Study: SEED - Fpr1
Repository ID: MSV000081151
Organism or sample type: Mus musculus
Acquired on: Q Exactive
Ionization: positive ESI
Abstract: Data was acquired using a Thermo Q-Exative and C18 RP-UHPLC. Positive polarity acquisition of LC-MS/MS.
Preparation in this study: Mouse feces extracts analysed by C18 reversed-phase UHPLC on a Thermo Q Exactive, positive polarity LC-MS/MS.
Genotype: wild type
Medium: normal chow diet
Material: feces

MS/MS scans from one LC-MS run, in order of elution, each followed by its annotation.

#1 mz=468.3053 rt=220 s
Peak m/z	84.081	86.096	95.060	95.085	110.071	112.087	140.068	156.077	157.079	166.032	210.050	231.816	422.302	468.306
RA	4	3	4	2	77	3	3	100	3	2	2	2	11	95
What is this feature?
Ion C24H42N3O6+, likely [M+H]+ of C24H41N3O6; structure open. Class: Carboxylic acids and derivatives. (p = 0.95).
Annotated peaks: 468.306 C24H42N3O6+ precursor; 422.302 C23H40N3O4+ loss of CH2O2; 156.077 C6H10N3O2+; 110.071 C5H8N3+; 95.060 C5H7N2+; 84.081 C5H10N+

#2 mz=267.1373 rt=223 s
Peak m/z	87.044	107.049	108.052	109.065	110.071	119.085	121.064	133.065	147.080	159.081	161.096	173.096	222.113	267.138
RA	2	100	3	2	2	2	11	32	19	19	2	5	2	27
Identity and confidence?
Ion formula C18H19O2+; adduct and structure open. (p = 1.00).
Annotated peaks: 267.138 C18H19O2+ precursor; 173.096 C12H13O+ loss of C6H6O; 159.081 C11H11O+; 147.080 C10H11O+; 133.065 C9H9O+; 121.064 C8H9O+; 107.049 C7H7O+

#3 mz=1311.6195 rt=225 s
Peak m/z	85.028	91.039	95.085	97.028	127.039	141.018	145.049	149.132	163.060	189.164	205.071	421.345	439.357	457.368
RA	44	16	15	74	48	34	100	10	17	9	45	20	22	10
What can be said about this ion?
Ion formula C61H99O30+; adduct and structure open. (p = 0.92).
Annotated peaks: 457.368 C30H49O3+; 439.357 C30H47O2+; 421.345 C30H45O+; 205.071 C8H13O6+; 189.164 C14H21+; 163.060 C6H11O5+; 149.132 C11H17+; 145.049 C6H9O4+; 141.018 C6H5O4+; 127.039 C6H7O3+; 97.028 C5H5O2+; 95.085 C7H11+; 91.039 C3H7O3+; 85.028 C4H5O2+

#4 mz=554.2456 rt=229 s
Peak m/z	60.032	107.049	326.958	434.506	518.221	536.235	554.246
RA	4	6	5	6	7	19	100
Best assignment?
Best formula C31H29F2N7O as [M+H]+; not identified further.
Annotated peaks: 554.246 C31H30F2N7O+ precursor; 536.235 C31H28F2N7+ loss of H2O; 518.221 C31H27FN6O+•; 107.049 C7H7O+

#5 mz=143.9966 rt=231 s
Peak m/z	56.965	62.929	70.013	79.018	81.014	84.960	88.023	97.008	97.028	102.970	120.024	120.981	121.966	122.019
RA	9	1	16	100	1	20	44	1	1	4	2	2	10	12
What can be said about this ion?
No annotation.

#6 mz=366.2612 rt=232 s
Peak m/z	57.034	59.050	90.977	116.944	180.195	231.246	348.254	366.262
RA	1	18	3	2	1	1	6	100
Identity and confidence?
Ion C19H37NNaO4+, likely [M+Na]+ of C19H37NO4; structure open. This ion alone may not settle the call. (p = 0.92).
Annotated peaks: 366.262 C19H37NNaO4+ precursor; 59.050 C3H7O+; 57.034 C3H5O+

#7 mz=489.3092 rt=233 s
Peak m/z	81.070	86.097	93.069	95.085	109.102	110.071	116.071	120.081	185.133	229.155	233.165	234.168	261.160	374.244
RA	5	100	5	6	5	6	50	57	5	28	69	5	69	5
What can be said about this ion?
Ion C26H41N4O5+, likely [M+H]+ of C26H40N4O5; structure open. Class: Polypeptides. (p = 0.97).
Chance of each structure for C26H40N4O5 [M+H]+: 9% CCC(C)C(N)C(=O)NC(Cc1ccccc1)C(=O)NC(C(=O)N1CCCC1C(=O)O)C(C)CC (in silico); 3% CCC(C)C(N)C(=O)NC(Cc1ccccc1)C(=O)NC(CC(C)C)C(=O)N1CCCC1C(=O)O (in silico); 3% CCC(C)C(NC(=O)C(Cc1ccccc1)NC(=O)C(N)CC(C)C)C(=O)N1CCCC1C(=O)O (in silico); 85% none of these
Annotated peaks: 374.244 C21H32N3O3+; 261.160 C15H21N2O2+; 233.165 C14H21N2O+; 229.155 C11H21N2O3+; 185.133 C14H17+; 120.081 C8H10N+; 116.071 C5H10NO2+; 110.071 C5H8N3+; 109.102 C8H13+; 95.085 C7H11+; 93.069 C7H9+; 86.097 C5H12N+; 81.070 C6H9+

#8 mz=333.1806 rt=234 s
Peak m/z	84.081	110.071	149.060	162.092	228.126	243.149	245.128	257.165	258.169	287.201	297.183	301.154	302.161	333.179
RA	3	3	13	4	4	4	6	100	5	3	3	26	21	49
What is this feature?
Ion formula probably C18H25N2O4+. (p = 0.77).
Annotated peaks: 333.179 C18H25N2O4+ precursor; 301.154 C17H21N2O3+ loss of CH4O; 257.165 C16H21N2O+ loss of C2H4O3; 245.128 C14H17N2O2+ loss of C4H8O2; 243.149 C15H19N2O+ loss of C3H6O3; 162.092 C10H12NO+; 149.060 C9H9O2+

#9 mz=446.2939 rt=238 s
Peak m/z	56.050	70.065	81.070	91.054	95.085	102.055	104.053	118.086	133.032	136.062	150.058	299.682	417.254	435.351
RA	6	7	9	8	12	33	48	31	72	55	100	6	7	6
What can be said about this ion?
Ion C23H44NO5S+, likely [M+H]+ of C23H43NO5S; structure open. Class: Carboxylic acids and derivatives. (p = 0.91).
Annotated peaks: 150.058 C5H12NO2S+; 133.032 C5H9O2S+; 118.086 C5H12NO2+; 104.053 C4H10NS+; 102.055 C4H8NO2+; 95.085 C7H11+; 91.054 C7H7+; 81.070 C6H9+; 70.065 C4H8N+; 56.050 C3H6N+

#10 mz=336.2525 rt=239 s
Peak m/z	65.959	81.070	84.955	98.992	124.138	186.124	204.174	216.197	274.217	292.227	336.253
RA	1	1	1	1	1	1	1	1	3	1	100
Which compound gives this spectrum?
Ion formula C20H34NO3+; adduct and structure open. (p = 0.93).
Chance of each structure for C20H33NO3 [M+H]+: 8% COCOC1CCC2C(CCC3C2CCC2(C)NC(=O)CCC32)C1; 3% COCOC1CCC2C(CCC3C2CCC2(C)C(=NO)CCC32)C1; 89% none of these
Annotated peaks: 336.253 C20H34NO3+ precursor; 292.227 C18H30NO2+ loss of C2H4O; 274.217 C18H28NO+ loss of C2H6O2; 204.174 C14H22N+; 81.070 C6H9+

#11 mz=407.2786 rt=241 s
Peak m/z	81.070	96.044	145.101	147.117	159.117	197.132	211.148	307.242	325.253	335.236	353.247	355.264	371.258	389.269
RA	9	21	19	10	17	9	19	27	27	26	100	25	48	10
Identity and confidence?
Ion C24H39O5+, likely [M+H]+ of C24H38O5; structure open. Class: Steroids and steroid derivatives. (p = 0.95).
Chance of each structure for C24H38O5 [M+H]+: 13% 3-alpha-7-beta-12-keto, CC(CCC(=O)O)C1CCC2C3C(O)CC4CC(O)CCC4(C)C3CC(=O)C12C; 11% CC(CCC(=O)O)C1CCC2C3CCC4CC(O)CCC4(C)C3C(O)C(=O)C12C; 5% 3alpha,9alpha-Dihydroxy-11-oxo-5beta-cholan-24-oic Acid, CC(CCC(=O)O)C1CCC2C3CCC4CC(O)CCC4(C)C3(O)C(=O)CC12C; 3% CC(CCC(=O)O)C1CC(=O)C2C3CCC4CC(O)CCC4(C)C3CC(O)C12C; 68% none of these
Annotated peaks: 389.269 C24H37O4+ loss of H2O; 371.258 C24H35O3+ loss of 2 H2O; 353.247 C24H33O2+ loss of 3 H2O; 335.236 C24H31O+ loss of H8O4; 325.253 C23H33O+ loss of CH6O4; 307.242 C23H31+; 211.148 C16H19+; 197.132 C15H17+; 159.117 C12H15+; 147.117 C11H15+; 145.101 C11H13+; 81.070 C6H9+

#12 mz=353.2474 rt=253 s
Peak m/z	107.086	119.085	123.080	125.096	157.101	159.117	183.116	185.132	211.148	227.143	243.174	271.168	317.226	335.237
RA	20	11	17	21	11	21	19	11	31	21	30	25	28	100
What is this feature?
Unknown.

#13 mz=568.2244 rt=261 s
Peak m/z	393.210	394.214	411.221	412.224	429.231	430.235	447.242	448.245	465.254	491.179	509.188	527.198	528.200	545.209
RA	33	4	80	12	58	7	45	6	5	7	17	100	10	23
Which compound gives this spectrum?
No annotation.

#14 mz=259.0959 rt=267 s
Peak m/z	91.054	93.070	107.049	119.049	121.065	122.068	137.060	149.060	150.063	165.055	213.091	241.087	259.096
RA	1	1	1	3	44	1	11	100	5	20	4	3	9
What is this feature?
Ion formula C15H15O4+; adduct and structure open. Class: Stilbenes. (p = 1.00).
Annotated peaks: 259.096 C15H15O4+ precursor; 165.055 C9H9O3+ loss of C6H6O; 149.060 C9H9O2+; 137.060 C8H9O2+; 121.065 C8H9O+

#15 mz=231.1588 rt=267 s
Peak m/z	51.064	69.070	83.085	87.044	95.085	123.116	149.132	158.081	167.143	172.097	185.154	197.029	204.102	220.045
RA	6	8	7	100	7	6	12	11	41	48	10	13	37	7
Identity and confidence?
Ion C12H23O4+, likely [M+H]+ of C12H22O4; structure open. (p = 0.94).
Annotated peaks: 185.154 C11H21O2+ loss of CH2O2; 167.143 C11H19O+ loss of CH2O2 + H2O; 149.132 C11H17+ loss of CH6O4; 123.116 C9H15+; 95.085 C7H11+; 87.044 C4H7O2+; 83.085 C6H11+; 69.070 C5H9+

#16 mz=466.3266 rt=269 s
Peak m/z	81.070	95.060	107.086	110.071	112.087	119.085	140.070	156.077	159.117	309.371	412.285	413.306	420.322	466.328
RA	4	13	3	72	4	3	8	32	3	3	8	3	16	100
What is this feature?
Ion formula C25H44N3O5+; adduct and structure open. (p = 0.99).
Annotated peaks: 466.328 C25H44N3O5+ precursor; 420.322 C24H42N3O3+ loss of CH2O2; 156.077 C6H10N3O2+; 140.070 C7H10NO2+; 112.087 C5H10N3+; 110.071 C5H8N3+; 107.086 C8H11+; 95.060 C5H7N2+; 81.070 C6H9+

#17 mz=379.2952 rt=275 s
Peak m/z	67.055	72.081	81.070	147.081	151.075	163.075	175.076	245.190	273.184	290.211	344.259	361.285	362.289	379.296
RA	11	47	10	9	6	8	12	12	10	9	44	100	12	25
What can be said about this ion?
Ion C22H39N2O3+, likely [M+H]+ of C22H38N2O3; structure open. (p = 0.90).
Annotated peaks: 379.296 C22H39N2O3+ precursor; 361.285 C22H37N2O2+ loss of H2O; 344.259 C22H34NO2+ loss of H2O + NH3; 290.211 C18H28NO2+ loss of C4H11NO; 245.190 C17H25O+; 175.076 C11H11O2+; 163.075 C10H11O2+; 151.075 C9H11O2+; 147.081 C10H11O+; 81.070 C6H9+; 72.081 C4H10N+; 67.055 C5H7+

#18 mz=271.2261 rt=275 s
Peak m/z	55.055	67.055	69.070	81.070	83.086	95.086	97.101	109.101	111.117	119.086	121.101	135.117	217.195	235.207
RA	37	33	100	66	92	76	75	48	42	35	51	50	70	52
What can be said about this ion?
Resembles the [M+H]+ spectrum of 8-hydroxy-8-(3-octyloxiran-2-yl)octanoic acid (CCCCCCCCC1OC1C(O)CCCCCCC(=O)O, m/z 315.2530); the precursor differs by -C2H4O. That gives C16H30O3 ([M+H]+). Treat the relationship as a lead only.
Annotated peaks: 217.195 C16H25+ loss of 3 H2O; 135.117 C10H15+; 121.101 C9H13+; 111.117 C8H15+; 109.101 C8H13+; 97.101 C7H13+; 95.086 C7H11+; 83.086 C6H11+; 81.070 C6H9+; 69.070 C5H9+; 67.055 C5H7+; 55.055 C4H7+

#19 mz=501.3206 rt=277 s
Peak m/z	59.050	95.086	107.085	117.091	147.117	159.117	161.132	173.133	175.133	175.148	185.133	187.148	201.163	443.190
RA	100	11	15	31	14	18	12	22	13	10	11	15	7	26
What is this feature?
Ion formula C30H45O6+; adduct and structure open. (p = 1.00).
Annotated peaks: 201.163 C15H21+; 187.148 C14H19+; 185.133 C14H17+; 175.148 C13H19+; 175.133 C9H19O3+; 173.133 C13H17+; 161.132 C12H17+; 159.117 C12H15+; 147.117 C11H15+; 117.091 C6H13O2+; 107.085 C8H11+; 95.086 C7H11+; 59.050 C3H7O+

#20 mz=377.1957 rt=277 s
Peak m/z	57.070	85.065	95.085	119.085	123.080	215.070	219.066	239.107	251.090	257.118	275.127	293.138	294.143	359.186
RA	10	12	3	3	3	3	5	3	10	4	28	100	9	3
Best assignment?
C21H29O6+ fits the precursor and fragments; [M+H]+ of C21H28O6. Structure not assigned.
Annotated peaks: 293.138 C16H21O5+ loss of C5H8O; 275.127 C16H19O4+; 251.090 C13H15O5+; 219.066 C12H11O4+; 85.065 C5H9O+; 57.070 C4H9+

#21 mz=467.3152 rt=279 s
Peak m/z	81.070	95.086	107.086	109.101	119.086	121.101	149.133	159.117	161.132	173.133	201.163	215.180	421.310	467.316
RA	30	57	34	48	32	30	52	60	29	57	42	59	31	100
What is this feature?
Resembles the [M+H-H2O]+ spectrum of enoxolone (CC1(C(=O)O)CCC2(C)CCC3(C)C(=CC(=O)C4C5(C)CCC(O)C(C)(C)C5CCC43C)C2C1, m/z 453.3363); the precursor differs by +O -H2. Ion formula C30H43O4+. The formula is firmer than the structure.
Annotated peaks: 467.316 C30H43O4+ precursor; 421.310 C29H41O2+ loss of CH2O2; 201.163 C15H21+; 173.133 C13H17+; 161.132 C12H17+; 159.117 C12H15+; 149.133 C11H17+; 121.101 C9H13+; 119.086 C9H11+; 109.101 C8H13+; 107.086 C8H11+; 95.086 C7H11+; 81.070 C6H9+

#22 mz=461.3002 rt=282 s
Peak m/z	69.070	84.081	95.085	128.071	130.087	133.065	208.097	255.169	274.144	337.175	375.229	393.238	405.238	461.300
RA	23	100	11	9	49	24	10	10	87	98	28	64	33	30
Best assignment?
Ion C26H41N2O5+, likely [M+H]+ of C26H40N2O5; structure open. (p = 0.88).
Annotated peaks: 461.300 C26H41N2O5+ precursor; 405.238 C22H33N2O5+ loss of C4H8; 393.238 C21H33N2O5+ loss of C5H8; 375.229 C21H31N2O4+ loss of C5H10O; 337.175 C17H25N2O5+; 274.144 C16H20NO3+; 208.097 C11H14NO3+; 133.065 C9H9O+; 130.087 C6H12NO2+; 128.071 C6H10NO2+; 95.085 C7H11+; 84.081 C5H10N+; 69.070 C5H9+

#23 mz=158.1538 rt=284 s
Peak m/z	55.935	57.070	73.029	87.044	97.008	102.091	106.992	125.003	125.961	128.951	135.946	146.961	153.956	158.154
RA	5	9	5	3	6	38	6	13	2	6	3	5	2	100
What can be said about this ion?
Ion formula C9H20NO+; adduct and structure open. (p = 1.00).
Annotated peaks: 158.154 C9H20NO+ precursor; 102.091 C5H12NO+ loss of C4H8; 57.070 C4H9+

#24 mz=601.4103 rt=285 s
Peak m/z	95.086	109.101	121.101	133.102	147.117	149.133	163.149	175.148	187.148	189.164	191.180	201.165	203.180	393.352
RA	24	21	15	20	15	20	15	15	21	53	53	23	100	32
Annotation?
Ion formula C36H57O7+; adduct and structure open. Class: Prenol lipids. (p = 0.99).
Chance of each structure: 26% CC1(C)CCC2(C(=O)OC3OC(CO)C(O)C(O)C3O)CCC3(C)C(=CCC4C5(C)CCC(O)C(C)(C)C5CCC43C)C2C1 as [M+H-H2O]+; 3% Vitalboside A, CC1(C)CCC2(C(=O)O)CCC3(C)C(=CCC4C5(C)CCC(OC6OC(CO)C(O)C(O)C6O)C(C)(C)C5CCC43C)C2C1 as [M+H-H2O]+; 3% CC1(C)CCC2(C(=O)O)C(O)CC3(C)C(=CCC4C5(C)CCC(OC(=O)CC(C)(C)C(=O)O)C(C)(C)C5CCC43C)C2C1 as [M+H]+; 68% none of these
Annotated peaks: 393.352 C29H45+; 203.180 C15H23+; 201.165 C15H21+; 191.180 C14H23+; 189.164 C14H21+; 187.148 C14H19+; 175.148 C13H19+; 163.149 C12H19+; 149.133 C11H17+; 147.117 C11H15+; 133.102 C10H13+; 121.101 C9H13+; 109.101 C8H13+; 95.086 C7H11+

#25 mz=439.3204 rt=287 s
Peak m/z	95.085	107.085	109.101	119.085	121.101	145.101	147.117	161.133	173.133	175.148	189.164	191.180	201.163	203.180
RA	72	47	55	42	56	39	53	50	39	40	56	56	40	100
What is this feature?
Ion formula C29H43O3+; adduct and structure open. (p = 0.99).
Annotated peaks: 203.180 C15H23+; 201.163 C15H21+; 191.180 C14H23+; 189.164 C14H21+; 175.148 C13H19+; 173.133 C13H17+; 161.133 C12H17+; 147.117 C11H15+; 145.101 C11H13+; 121.101 C9H13+; 119.085 C9H11+; 109.101 C8H13+; 107.085 C8H11+; 95.085 C7H11+

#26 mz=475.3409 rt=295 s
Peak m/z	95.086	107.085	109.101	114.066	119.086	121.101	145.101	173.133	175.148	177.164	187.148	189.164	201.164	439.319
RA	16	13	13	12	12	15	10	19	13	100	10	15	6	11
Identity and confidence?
Ion formula C29H47O5+; adduct and structure open. (p = 0.98).
Annotated peaks: 439.319 C29H43O3+ loss of 2 H2O; 201.164 C15H21+; 189.164 C14H21+; 187.148 C14H19+; 177.164 C13H21+; 175.148 C13H19+; 173.133 C13H17+; 145.101 C11H13+; 121.101 C9H13+; 119.086 C9H11+; 109.101 C8H13+; 107.085 C8H11+; 95.086 C7H11+

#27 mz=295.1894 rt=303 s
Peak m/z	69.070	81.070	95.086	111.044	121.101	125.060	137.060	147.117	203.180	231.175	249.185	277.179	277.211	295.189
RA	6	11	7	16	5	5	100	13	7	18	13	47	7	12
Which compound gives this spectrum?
Ion formula C17H27O4+; adduct and structure open. (p = 0.99).
Annotated peaks: 295.189 C17H27O4+ precursor; 277.179 C17H25O3+ loss of H2O; 249.185 C16H25O2+ loss of CH2O2; 231.175 C16H23O+ loss of CH2O2 + H2O; 203.180 C15H23+ loss of C2H4O4; 147.117 C11H15+; 137.060 C8H9O2+; 125.060 C7H9O2+; 121.101 C9H13+; 111.044 C6H7O2+; 95.086 C7H11+; 81.070 C6H9+; 69.070 C5H9+

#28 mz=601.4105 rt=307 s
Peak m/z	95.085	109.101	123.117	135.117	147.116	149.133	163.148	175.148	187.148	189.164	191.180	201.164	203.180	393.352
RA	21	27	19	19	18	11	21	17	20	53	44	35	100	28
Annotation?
Ion formula C36H57O7+; adduct and structure open. Class: Prenol lipids. (p = 0.99).
Chance of each structure: 26% CC1(C)CCC2(C(=O)OC3OC(CO)C(O)C(O)C3O)CCC3(C)C(=CCC4C5(C)CCC(O)C(C)(C)C5CCC43C)C2C1 as [M+H-H2O]+; 3% Vitalboside A, CC1(C)CCC2(C(=O)O)CCC3(C)C(=CCC4C5(C)CCC(OC6OC(CO)C(O)C(O)C6O)C(C)(C)C5CCC43C)C2C1 as [M+H-H2O]+; 3% CC1(C)CCC2(C(=O)O)C(O)CC3(C)C(=CCC4C5(C)CCC(OC(=O)CC(C)(C)C(=O)O)C(C)(C)C5CCC43C)C2C1 as [M+H]+; 68% none of these
Annotated peaks: 393.352 C29H45+; 203.180 C15H23+; 201.164 C15H21+; 191.180 C14H23+; 189.164 C14H21+; 187.148 C14H19+; 175.148 C13H19+; 163.148 C12H19+; 149.133 C11H17+; 147.116 C11H15+; 135.117 C10H15+; 123.117 C9H15+; 109.101 C8H13+; 95.085 C7H11+

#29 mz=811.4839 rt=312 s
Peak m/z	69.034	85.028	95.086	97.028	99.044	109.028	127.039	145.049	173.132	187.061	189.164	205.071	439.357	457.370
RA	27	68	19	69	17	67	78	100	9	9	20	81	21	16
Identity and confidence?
Ion C43H71O14+, likely [M+H]+ of C43H70O14; structure open. Class: Prenol lipids. (p = 0.98).
Annotated peaks: 439.357 C30H47O2+; 205.071 C8H13O6+; 189.164 C14H21+; 187.061 C8H11O5+; 173.132 C13H17+; 145.049 C6H9O4+; 127.039 C6H7O3+; 109.028 C6H5O2+; 99.044 C5H7O2+; 97.028 C5H5O2+; 95.086 C7H11+; 85.028 C4H5O2+; 69.034 C4H5O+

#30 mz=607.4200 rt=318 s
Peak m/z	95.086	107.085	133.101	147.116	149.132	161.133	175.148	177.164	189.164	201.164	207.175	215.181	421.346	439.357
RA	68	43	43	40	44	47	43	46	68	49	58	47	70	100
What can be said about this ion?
Ion C35H59O8+, likely [M+H]+ of C35H58O8; structure open. Class: Prenol lipids. (p = 0.96).
Chance of each structure for C35H58O8 [M+H]+: 13% CC1(C)CC2C3=CCC4C5(C)CCC(O)C(C)(CO)C5CCC4(C)C3(C)CCC2(C)C(OC2OCC(O)C(O)C2O)C1O; 5% CC1(C)CC2C3=CCC4C5(C)CCC(O)C(C)(CO)C5CCC4(C)C3(C)CCC2(C)C(O)C1OC1OCC(O)C(O)C1O; 82% none of these
Annotated peaks: 439.357 C30H47O2+; 207.175 C14H23O+; 201.164 C15H21+; 189.164 C14H21+; 177.164 C13H21+; 175.148 C13H19+; 161.133 C12H17+; 149.132 C11H17+; 147.116 C11H15+; 133.101 C10H13+; 107.085 C8H11+; 95.086 C7H11+

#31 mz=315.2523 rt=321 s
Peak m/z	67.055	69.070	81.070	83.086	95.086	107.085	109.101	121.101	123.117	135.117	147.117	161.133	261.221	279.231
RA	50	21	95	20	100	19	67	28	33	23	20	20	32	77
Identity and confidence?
Ion C18H35O4+, likely [M+H]+ of C18H34O4; structure open. (p = 0.81).
Chance of each structure for C18H34O4 [M+H]+: 10% 18-hydroxy-(9,10)-epoxy-octadecanoate, O=C(O)CCCCCCCC1OC1CCCCCCCCO; 90% none of these
Annotated peaks: 279.231 C18H31O2+ loss of 2 H2O; 261.221 C18H29O+ loss of 3 H2O; 161.133 C12H17+; 147.117 C11H15+; 135.117 C10H15+; 123.117 C9H15+; 121.101 C9H13+; 109.101 C8H13+; 107.085 C8H11+; 95.086 C7H11+; 83.086 C6H11+; 81.070 C6H9+; 69.070 C5H9+; 67.055 C5H7+

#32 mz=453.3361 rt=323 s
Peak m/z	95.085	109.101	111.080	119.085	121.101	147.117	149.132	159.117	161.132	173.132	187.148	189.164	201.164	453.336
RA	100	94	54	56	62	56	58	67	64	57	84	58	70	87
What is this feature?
Ion formula C30H45O3+; adduct and structure open. Class: Prenol lipids. (p = 1.00).
Annotated peaks: 453.336 C30H45O3+ precursor; 201.164 C15H21+; 189.164 C14H21+; 187.148 C14H19+; 173.132 C13H17+; 161.132 C12H17+; 159.117 C12H15+; 149.132 C11H17+; 147.117 C11H15+; 121.101 C9H13+; 119.085 C9H11+; 111.080 C7H11O+; 109.101 C8H13+; 95.085 C7H11+

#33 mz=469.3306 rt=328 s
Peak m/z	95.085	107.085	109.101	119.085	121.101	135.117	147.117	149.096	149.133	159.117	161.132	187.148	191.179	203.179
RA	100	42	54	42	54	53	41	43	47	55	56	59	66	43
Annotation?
Ion formula C30H45O4+; adduct and structure open. Class: Prenol lipids. (p = 1.00).
Annotated peaks: 203.179 C15H23+; 191.179 C14H23+; 187.148 C14H19+; 161.132 C12H17+; 159.117 C12H15+; 149.133 C11H17+; 149.096 C10H13O+; 147.117 C11H15+; 135.117 C10H15+; 121.101 C9H13+; 119.085 C9H11+; 109.101 C8H13+; 107.085 C8H11+; 95.085 C7H11+
